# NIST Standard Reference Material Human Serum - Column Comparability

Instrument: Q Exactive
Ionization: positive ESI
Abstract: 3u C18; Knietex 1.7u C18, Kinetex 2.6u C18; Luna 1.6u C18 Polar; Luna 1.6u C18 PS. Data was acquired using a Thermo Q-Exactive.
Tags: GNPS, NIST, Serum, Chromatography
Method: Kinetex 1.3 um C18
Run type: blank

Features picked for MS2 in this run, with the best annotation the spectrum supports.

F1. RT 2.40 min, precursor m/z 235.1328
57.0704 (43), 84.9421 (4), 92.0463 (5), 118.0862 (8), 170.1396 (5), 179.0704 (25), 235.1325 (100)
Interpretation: Composition C14H19O3+; not identified further. Estimated probability 0.95.
Fragment ions: 235.1325 C14H19O3+ (precursor); 179.0704 C10H11O3+ (loss of C4H8); 57.0704 C4H9+

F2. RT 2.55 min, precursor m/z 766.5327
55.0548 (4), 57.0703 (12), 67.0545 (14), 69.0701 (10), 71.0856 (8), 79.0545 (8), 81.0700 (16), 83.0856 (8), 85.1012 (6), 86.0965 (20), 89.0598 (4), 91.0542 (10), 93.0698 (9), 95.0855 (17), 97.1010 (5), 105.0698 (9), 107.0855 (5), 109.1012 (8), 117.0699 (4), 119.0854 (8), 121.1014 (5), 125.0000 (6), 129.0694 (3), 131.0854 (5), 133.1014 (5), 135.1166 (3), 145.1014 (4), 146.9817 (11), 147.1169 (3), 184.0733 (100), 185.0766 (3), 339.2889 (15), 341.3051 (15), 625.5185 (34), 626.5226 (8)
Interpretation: Composition C43H77NO8P+; not identified further. Class: Glycerophospholipids. Estimated probability 0.98.
Fragment ions: 625.5185 C41H69O4+; 341.3051 C21H41O3+; 339.2889 C21H39O3+; 184.0733 C5H15NO4P+; 145.1014 C11H13+; 133.1014 C10H13+; 131.0854 C10H11+; 125.0000 C2H6O4P+; 121.1014 C9H13+; 119.0854 C9H11+; 109.1012 C8H13+; 107.0855 C8H11+; 105.0698 C8H9+; 97.1010 C7H13+; 95.0855 C7H11+; 93.0698 C7H9+; 91.0542 C7H7+; 86.0965 C5H12N+; 85.1012 C6H13+; 83.0856 C6H11+; 81.0700 C6H9+; 79.0545 C6H7+; 71.0856 C5H11+; 69.0701 C5H9+; 67.0545 C5H7+; 57.0703 C4H9+; 55.0548 C4H7+

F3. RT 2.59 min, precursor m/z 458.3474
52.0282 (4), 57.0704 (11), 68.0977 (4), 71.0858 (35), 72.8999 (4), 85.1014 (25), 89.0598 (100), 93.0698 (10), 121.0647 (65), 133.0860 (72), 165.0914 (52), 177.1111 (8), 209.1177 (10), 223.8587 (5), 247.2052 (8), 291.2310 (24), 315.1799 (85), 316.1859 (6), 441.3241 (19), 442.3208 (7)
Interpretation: Composition C25H48NO6+; not identified further. Class: Benzene and substituted derivatives. Estimated probability 1.00.
Fragment ions: 315.1799 C16H27O6+; 247.2052 C17H27O+; 209.1177 C12H17O3+; 165.0914 C10H13O2+; 121.0647 C8H9O+; 93.0698 C7H9+; 85.1014 C6H13+; 71.0858 C5H11+; 57.0704 C4H9+

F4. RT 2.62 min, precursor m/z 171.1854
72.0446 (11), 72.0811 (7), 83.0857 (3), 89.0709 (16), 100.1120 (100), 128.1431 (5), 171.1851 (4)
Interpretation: C10H23N2+; most likely C10H22N2 as [M+H]+. No structure assigned. Estimated probability 0.90.
Fragment ions: 171.1851 C10H23N2+ (precursor); 128.1431 C8H18N+ (loss of C2H5N); 100.1120 C6H14N+ (loss of C4H9N); 72.0811 C4H10N+ (loss of C6H13N)

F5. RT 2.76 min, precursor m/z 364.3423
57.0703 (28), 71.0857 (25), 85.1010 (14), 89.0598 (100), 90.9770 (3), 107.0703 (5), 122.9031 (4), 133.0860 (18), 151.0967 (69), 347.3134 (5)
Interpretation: C20H46NO4+; most likely C20H42O4 as [M+NH4]+. No structure assigned. Estimated probability 0.95.
Fragment ions: 347.3134 C20H43O4+ (loss of NH3); 151.0967 C6H15O4+; 107.0703 C4H11O3+; 85.1010 C6H13+; 71.0857 C5H11+; 57.0703 C4H9+
Ranked candidates for C20H42O4 [M+NH4]+: 2-[2-(2-tetradecoxyethoxy)ethoxy]ethanol, CCCCCCCCCCCCCCOCCOCCOCCO (62%); other (38%)
